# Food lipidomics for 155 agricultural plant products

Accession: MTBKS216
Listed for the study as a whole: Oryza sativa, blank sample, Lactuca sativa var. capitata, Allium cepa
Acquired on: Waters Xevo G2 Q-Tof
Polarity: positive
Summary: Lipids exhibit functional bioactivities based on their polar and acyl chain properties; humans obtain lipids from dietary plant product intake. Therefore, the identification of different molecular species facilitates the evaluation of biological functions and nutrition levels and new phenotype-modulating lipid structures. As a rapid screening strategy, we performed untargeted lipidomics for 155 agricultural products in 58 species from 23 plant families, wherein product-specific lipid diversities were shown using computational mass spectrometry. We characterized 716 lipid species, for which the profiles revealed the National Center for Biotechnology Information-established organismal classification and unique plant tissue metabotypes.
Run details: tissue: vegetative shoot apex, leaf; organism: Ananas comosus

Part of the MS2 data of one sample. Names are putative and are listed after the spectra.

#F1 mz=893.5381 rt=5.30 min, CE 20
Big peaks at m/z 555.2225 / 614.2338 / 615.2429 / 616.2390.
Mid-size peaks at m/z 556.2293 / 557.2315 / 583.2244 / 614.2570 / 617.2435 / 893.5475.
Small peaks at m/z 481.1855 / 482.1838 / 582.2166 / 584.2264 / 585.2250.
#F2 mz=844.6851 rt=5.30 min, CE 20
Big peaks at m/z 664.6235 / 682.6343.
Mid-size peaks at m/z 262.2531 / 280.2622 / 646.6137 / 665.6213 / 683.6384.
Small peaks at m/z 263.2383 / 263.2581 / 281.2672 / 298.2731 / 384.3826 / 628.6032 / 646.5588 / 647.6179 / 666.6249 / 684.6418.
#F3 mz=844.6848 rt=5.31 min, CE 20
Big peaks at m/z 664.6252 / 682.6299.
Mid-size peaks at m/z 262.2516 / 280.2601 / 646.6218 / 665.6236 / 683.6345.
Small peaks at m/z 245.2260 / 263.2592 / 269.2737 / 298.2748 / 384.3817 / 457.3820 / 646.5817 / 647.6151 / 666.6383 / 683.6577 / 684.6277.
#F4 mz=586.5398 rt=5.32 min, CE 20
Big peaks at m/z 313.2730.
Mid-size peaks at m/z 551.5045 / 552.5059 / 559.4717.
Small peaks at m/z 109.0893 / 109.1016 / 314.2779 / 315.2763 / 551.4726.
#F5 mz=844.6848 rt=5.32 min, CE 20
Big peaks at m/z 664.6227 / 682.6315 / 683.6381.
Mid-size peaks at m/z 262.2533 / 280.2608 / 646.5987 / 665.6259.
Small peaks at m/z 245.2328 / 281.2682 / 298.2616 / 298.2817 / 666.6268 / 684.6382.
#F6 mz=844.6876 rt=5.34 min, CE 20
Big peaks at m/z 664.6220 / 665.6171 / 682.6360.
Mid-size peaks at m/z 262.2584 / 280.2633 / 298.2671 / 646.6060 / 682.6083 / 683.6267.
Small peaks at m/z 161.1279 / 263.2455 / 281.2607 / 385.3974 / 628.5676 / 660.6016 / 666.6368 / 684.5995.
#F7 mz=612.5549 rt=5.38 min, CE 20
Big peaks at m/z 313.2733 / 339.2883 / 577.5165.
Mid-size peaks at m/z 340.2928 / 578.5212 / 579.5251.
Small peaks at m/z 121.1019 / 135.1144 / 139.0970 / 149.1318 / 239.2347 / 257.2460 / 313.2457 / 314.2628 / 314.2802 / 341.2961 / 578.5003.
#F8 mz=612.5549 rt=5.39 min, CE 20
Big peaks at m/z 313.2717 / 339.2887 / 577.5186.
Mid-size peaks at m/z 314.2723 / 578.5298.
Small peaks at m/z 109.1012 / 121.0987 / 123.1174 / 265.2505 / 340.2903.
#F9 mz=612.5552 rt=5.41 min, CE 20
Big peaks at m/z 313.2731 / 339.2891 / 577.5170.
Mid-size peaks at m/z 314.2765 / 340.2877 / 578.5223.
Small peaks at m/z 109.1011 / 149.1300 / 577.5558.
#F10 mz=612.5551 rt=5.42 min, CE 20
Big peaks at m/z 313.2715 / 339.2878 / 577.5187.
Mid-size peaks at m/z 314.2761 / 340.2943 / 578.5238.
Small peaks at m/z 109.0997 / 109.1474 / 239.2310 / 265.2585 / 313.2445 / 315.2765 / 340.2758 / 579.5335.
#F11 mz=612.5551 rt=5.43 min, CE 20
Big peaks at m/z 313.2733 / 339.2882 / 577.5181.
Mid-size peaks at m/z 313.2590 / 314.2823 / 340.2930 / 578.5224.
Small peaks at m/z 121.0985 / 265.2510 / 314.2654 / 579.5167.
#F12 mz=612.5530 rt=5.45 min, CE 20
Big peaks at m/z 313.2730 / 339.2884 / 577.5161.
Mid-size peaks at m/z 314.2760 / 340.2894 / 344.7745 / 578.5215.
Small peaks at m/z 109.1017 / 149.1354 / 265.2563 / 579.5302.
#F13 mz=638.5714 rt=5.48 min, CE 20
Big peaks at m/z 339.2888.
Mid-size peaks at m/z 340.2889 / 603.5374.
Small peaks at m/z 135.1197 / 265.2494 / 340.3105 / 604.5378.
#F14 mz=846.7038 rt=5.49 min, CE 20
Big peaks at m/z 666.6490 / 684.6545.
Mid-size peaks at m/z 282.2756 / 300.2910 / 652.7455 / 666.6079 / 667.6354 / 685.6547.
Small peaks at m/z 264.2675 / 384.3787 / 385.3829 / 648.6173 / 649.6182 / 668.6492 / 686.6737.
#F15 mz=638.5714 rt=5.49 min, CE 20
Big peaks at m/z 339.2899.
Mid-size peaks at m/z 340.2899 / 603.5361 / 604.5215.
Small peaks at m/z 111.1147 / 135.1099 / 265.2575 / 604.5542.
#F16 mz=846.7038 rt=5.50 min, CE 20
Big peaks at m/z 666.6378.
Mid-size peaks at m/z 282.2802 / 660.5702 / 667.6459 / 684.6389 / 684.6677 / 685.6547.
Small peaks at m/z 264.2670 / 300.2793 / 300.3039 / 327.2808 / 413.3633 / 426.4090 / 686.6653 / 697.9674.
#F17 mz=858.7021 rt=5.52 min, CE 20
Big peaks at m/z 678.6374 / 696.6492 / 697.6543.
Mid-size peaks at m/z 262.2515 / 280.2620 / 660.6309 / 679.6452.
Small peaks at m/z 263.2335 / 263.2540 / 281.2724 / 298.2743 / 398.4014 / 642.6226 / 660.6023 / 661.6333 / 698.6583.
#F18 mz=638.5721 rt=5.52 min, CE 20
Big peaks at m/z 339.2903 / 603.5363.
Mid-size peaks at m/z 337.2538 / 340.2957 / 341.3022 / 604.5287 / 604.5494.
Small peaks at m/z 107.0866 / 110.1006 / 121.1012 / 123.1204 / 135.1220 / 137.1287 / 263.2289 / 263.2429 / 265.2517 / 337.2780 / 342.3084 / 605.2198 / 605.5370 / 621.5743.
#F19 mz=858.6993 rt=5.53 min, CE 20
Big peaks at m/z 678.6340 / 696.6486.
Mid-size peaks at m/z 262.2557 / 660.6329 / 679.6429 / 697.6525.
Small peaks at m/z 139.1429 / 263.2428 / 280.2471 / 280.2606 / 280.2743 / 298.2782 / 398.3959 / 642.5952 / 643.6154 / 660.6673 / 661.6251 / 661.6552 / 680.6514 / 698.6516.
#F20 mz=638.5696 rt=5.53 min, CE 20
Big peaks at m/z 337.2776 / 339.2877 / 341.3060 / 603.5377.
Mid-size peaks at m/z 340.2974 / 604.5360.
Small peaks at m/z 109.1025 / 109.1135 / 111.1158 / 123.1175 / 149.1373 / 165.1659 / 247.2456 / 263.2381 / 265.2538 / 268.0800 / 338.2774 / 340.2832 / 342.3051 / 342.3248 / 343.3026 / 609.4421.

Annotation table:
F1 (893.5381): Unassigned.
F2 (844.6851): C48H94NO10+; most likely C48H93NO10 as [M+H]+. No structure assigned. Likely class: Sphingolipids. Confidence 0.97.
Annotated peaks: 262.2531 C18H32N+; 263.2383 C18H31O+; 280.2622 C18H34NO+; 298.2731 C18H36NO2+; 384.3826 C24H50NO2+; 646.5588 C37H76NO7+; 646.6137 C42H80NO3+; 664.6235 C42H82NO4+; 665.6213 C46H81O2+; 682.6343 C42H84NO5+
F3 (844.6848): C48H94NO10+; most likely C48H93NO10 as [M+H]+. No structure assigned. Likely class: Sphingolipids. Confidence 0.95.
Annotated peaks: 245.2260 C18H29+; 262.2516 C18H32N+; 298.2748 C18H36NO2+; 384.3817 C24H50NO2+; 457.3820 C34H49+; 647.6151 C46H79O+; 664.6252 C42H82NO4+; 665.6236 C46H81O2+; 666.6383 C42H84NO4+; 682.6299 C42H84NO5+; 684.6277 C45H82NO3+
F4 (586.5398): Head-group and chain ions give diacylglycerol: DG 16:0_16:0, C35H68O5, [M+NH4]+.
Annotated peaks: 109.1016 C8H13+; 313.2730 C19H37O3+; 551.5045 C35H67O4+ loss of H2O + NH3
F5 (844.6848): C48H94NO10+; most likely C48H93NO10 as [M+H]+. No structure assigned. Likely class: Sphingolipids.
Annotated peaks: 262.2533 C18H32N+; 646.5987 C38H80NO6+; 664.6227 C42H82NO4+; 665.6259 C46H81O2+; 682.6315 C42H84NO5+; 683.6381 C46H83O3+
F6 (844.6876): C48H94NO10+; most likely C48H93NO10 as [M+H]+. No structure assigned. Likely class: Sphingolipids.
Annotated peaks: 280.2633 C18H34NO+; 298.2671 C22H34+•; 646.6060 C46H78O+•; 664.6220 C42H82NO4+; 666.6368 C42H84NO4+; 682.6360 C42H84NO5+
F7 (612.5549): DG 16:0_18:1, C37H70O5, [M+NH4]+; diacylglycerol by its class-specific fragments. Double-bond positions are not determined.
Annotated peaks: 121.1019 C9H13+; 149.1318 C11H17+; 257.2460 C16H33O2+; 313.2733 C19H37O3+; 339.2883 C21H39O3+; 577.5165 C37H69O4+ loss of H2O + NH3
F8 (612.5549): Lipid: DG 16:0_18:1 (C37H70O5, [M+NH4]+). Chain lengths come from the fragments; sn-positions and double-bond positions are open.
Annotated peaks: 109.1012 C8H13+; 123.1174 C9H15+; 313.2717 C19H37O3+; 339.2887 C21H39O3+; 577.5186 C37H69O4+ loss of H2O + NH3
F9 (612.5552): Fragments are those of a diacylglycerol. Mass fits DG 16:0_18:1, C37H70O5, as [M+NH4]+. Chain lengths come from the fragments; sn-positions and double-bond positions are open.
Annotated peaks: 109.1011 C8H13+; 313.2731 C19H37O3+; 339.2891 C21H39O3+; 577.5170 C37H69O4+ loss of H2O + NH3
F10 (612.5551): Lipid: DG 16:0_18:1 (C37H70O5, [M+NH4]+). Chain lengths come from the fragments; sn-positions and double-bond positions are open.
Annotated peaks: 313.2715 C19H37O3+; 339.2878 C21H39O3+; 577.5187 C37H69O4+ loss of H2O + NH3
F11 (612.5551): The ion is C37H74NO5+.
Annotated peaks: 265.2510 C18H33O+; 313.2733 C19H37O3+; 339.2882 C21H39O3+; 577.5181 C37H69O4+ loss of H2O + NH3
F12 (612.5530): Level 3: DG 16:0_18:1 | C37H70O5 | [M+NH4]+.
Annotated peaks: 109.1017 C8H13+; 313.2730 C19H37O3+; 339.2884 C21H39O3+; 577.5161 C37H69O4+ loss of H2O + NH3
F13 (638.5714): Fragments are those of a diacylglycerol. Mass fits DG 18:1_18:1, C39H72O5, as [M+NH4]+.
Annotated peaks: 339.2888 C21H39O3+; 603.5374 C39H71O4+ loss of H2O + NH3
F14 (846.7038): C48H96NO10+; most likely C48H95NO10 as [M+H]+. No structure assigned. Likely class: Sphingolipids. Confidence 0.94.
Annotated peaks: 264.2675 C18H34N+; 300.2910 C18H38NO2+; 385.3829 C28H49+; 648.6173 C46H80O+•; 666.6079 C41H80NO5+; 667.6354 C46H83O2+; 684.6545 C42H86NO5+
F15 (638.5714): diacylglycerol; DG 18:1_18:1; C39H72O5; [M+NH4]+.
Annotated peaks: 339.2899 C21H39O3+; 603.5361 C39H71O4+ loss of H2O + NH3
F16 (846.7038): C48H96NO10+; most likely C48H95NO10 as [M+H]+. No structure assigned.
Annotated peaks: 264.2670 C18H34N+; 282.2802 C18H36NO+; 300.2793 C22H36+•; 413.3633 C25H49O4+; 426.4090 C30H52N+; 666.6378 C42H84NO4+; 684.6389 C46H84O3+•; 684.6677 C46H86NO2+; 686.6653 C42H88NO5+
F17 (858.7021): C49H96NO10+; most likely C49H95NO10 as [M+H]+. No structure assigned. Likely class: Sphingolipids. Confidence 0.97.
Annotated peaks: 262.2515 C18H32N+; 280.2620 C18H34NO+; 298.2743 C18H36NO2+; 398.4014 C25H52NO2+; 660.6309 C43H82NO3+; 678.6374 C43H84NO4+; 696.6492 C43H86NO5+; 697.6543 C47H85O3+
F18 (638.5721): The ion is C39H76NO5+. Likely class: Glycerolipids.
Annotated peaks: 107.0866 C8H11+; 121.1012 C9H13+; 265.2517 C18H33O+; 337.2538 C24H33O+; 337.2780 C24H35N+•; 339.2903 C21H39O3+; 603.5363 C39H71O4+ loss of H2O + NH3; 604.5287 C38H70NO4+ loss of CH6O
F19 (858.6993): C49H96NO10+; most likely C49H95NO10 as [M+H]+. No structure assigned. Likely class: Sphingolipids. Confidence 0.96.
Annotated peaks: 660.6329 C43H82NO3+; 660.6673 C44H86NO2+; 661.6251 C47H81O+; 678.6340 C47H82O2+•; 679.6429 C47H83O2+; 680.6514 C43H86NO4+; 696.6486 C43H86NO5+
F20 (638.5696): The ion is C39H76NO5+.
Annotated peaks: 111.1158 C8H15+; 123.1175 C9H15+; 263.2381 C18H31O+; 265.2538 C18H33O+; 337.2776 C24H35N+•; 339.2877 C21H39O3+; 340.2832 C20H38NO3+; 341.3060 C21H41O3+; 603.5377 C39H71O4+ loss of H2O + NH3
